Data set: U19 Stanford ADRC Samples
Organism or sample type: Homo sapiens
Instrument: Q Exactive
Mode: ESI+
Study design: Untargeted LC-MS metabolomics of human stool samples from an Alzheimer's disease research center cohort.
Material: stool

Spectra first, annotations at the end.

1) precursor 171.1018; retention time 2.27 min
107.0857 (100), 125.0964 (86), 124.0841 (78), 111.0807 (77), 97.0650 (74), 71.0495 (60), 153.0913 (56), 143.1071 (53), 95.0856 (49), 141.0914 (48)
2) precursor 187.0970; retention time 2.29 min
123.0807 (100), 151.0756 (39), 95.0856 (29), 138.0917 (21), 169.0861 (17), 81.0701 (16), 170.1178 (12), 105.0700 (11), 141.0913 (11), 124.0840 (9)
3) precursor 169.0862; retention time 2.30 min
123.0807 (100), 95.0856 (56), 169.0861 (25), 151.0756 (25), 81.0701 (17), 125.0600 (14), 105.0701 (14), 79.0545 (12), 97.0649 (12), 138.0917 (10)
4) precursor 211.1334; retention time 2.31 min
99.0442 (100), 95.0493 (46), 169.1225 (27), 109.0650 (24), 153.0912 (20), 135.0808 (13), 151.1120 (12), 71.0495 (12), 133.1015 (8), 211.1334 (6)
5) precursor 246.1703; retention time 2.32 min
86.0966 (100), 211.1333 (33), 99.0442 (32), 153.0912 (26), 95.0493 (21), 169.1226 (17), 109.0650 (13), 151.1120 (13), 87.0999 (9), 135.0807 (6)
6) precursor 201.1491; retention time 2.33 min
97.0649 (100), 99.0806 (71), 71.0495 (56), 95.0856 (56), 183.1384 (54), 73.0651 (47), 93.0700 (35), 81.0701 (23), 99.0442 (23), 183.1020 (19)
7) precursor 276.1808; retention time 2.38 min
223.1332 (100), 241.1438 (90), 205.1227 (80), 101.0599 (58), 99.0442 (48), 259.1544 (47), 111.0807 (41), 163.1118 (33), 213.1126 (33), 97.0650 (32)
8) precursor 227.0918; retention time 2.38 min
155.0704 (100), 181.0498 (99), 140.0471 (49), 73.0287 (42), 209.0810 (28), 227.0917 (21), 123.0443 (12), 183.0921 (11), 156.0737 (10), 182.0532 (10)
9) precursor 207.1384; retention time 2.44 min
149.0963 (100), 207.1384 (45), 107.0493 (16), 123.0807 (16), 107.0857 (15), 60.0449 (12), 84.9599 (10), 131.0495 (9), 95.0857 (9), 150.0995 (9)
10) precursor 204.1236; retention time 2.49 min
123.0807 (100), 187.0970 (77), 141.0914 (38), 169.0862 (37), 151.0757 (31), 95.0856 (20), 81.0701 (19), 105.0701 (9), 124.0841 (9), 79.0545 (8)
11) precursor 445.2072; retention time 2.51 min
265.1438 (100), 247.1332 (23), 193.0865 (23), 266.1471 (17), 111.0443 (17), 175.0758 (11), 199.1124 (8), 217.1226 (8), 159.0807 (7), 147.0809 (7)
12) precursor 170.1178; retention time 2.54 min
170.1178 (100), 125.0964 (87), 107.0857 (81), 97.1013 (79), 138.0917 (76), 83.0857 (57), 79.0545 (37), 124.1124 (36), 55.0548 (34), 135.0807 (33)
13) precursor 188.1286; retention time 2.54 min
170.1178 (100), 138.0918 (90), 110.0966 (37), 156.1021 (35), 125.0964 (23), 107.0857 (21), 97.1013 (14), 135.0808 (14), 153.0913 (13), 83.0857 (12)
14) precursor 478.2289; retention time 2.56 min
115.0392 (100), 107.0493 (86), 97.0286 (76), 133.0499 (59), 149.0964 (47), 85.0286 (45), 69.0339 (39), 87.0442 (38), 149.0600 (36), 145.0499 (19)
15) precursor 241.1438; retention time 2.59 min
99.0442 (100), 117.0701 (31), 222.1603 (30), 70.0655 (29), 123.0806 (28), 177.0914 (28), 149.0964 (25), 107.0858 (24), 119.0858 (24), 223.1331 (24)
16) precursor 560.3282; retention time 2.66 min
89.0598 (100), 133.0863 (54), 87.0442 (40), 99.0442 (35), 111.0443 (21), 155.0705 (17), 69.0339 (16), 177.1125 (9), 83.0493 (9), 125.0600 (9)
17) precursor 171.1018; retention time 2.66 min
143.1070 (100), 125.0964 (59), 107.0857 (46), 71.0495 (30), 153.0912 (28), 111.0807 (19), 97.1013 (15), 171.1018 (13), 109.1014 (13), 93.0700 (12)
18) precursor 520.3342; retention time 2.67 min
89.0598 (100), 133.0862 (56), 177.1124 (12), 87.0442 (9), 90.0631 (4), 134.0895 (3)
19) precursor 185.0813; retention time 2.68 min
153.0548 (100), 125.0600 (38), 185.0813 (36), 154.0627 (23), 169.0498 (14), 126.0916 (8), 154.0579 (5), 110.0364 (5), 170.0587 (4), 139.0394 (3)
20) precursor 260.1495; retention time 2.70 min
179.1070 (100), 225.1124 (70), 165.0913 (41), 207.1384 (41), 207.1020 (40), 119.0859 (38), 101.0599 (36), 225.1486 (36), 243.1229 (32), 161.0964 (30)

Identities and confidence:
1 (171.1018): Ion C9H15O3+, likely [M+H]+ of C9H14O3; structure open.
2 (187.0970): Ion formula C9H15O4+; adduct and structure open.
3 (169.0862): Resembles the [M+H]+ spectrum of Terrein (CCCC1CC(=O)C(=O)C1=O, m/z 155.0703); the precursor differs by +CH2. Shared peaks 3, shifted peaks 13. So [M+H]+ of C9H12O3. The link is tentative. May be an in-source fragment of 2.
4 (211.1334): Ion formula C12H19O3+; adduct and structure open.
5 (246.1703): Ion formula C12H24NO4+; adduct and structure open.
6 (201.1491): Ion C11H21O3+, likely [M+H]+ of C11H20O3; structure open.
7 (276.1808): Ion formula C13H26NO5+; adduct and structure open.
8 (227.0918): Ion C11H15O5+, likely [M+H]+ of C11H14O5; structure open. Likely class: Organooxygen compounds.
Candidates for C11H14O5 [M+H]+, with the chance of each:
  COc1cc(C(=O)CCO)cc(OC)c1O (44%)
  COc1cc(C(=O)CCO)cc(CO)c1O (3%)
  none of these (53%)
9 (207.1384): Ion formula C13H19O2+; adduct and structure open.
10 (204.1236): Ion formula C9H18NO4+; adduct and structure open.
11 (445.2072): C21H32O10, [M+H]+, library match (level 2). SMILES CC(C=CC1(O)C2(C)COC1(C)CC(OC1OC(CO)C(O)C(O)C1O)C2)=CC(=O)O Stereochemistry is not determined.
12 (170.1178): Ion formula C9H16NO2+; adduct and structure open.
13 (188.1286): Ion C9H18NO3+, likely [M+H]+ of C9H17NO3; structure open.
14 (478.2289): Ion formula C21H36NO11+; adduct and structure open.
15 (241.1438): The ion is best explained as C13H21O4+.
16 (560.3282): Ion C24H50NO13+, likely [M+NH4]+ of C24H46O13; structure open.
17 (171.1018): Ion formula C9H15O3+; adduct and structure open.
18 (520.3342): C22H46O12, seen as [M+NH4]+. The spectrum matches undecaethylene glycol, OCCOCCOCCOCCOCCOCCOCCOCCOCCOCCOCCO (MSI level 2).
19 (185.0813): Ion C9H13O4+, likely [M+H]+ of C9H12O4; structure open.
Candidates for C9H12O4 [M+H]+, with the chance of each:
  3,4,5-Trimethoxyphenol, COc1cc(O)cc(OC)c1OC (14%)
  2,4,5-trimethoxyphenol, COc1cc(OC)c(OC)cc1O (14%)
  2,4,6-Trimethoxyphenol, COc1cc(OC)c(O)c(OC)c1 (3%)
  none of these (69%)
20 (260.1495): Ion C12H22NO5+, likely [M+NH4]+ of C12H18O5; structure open.
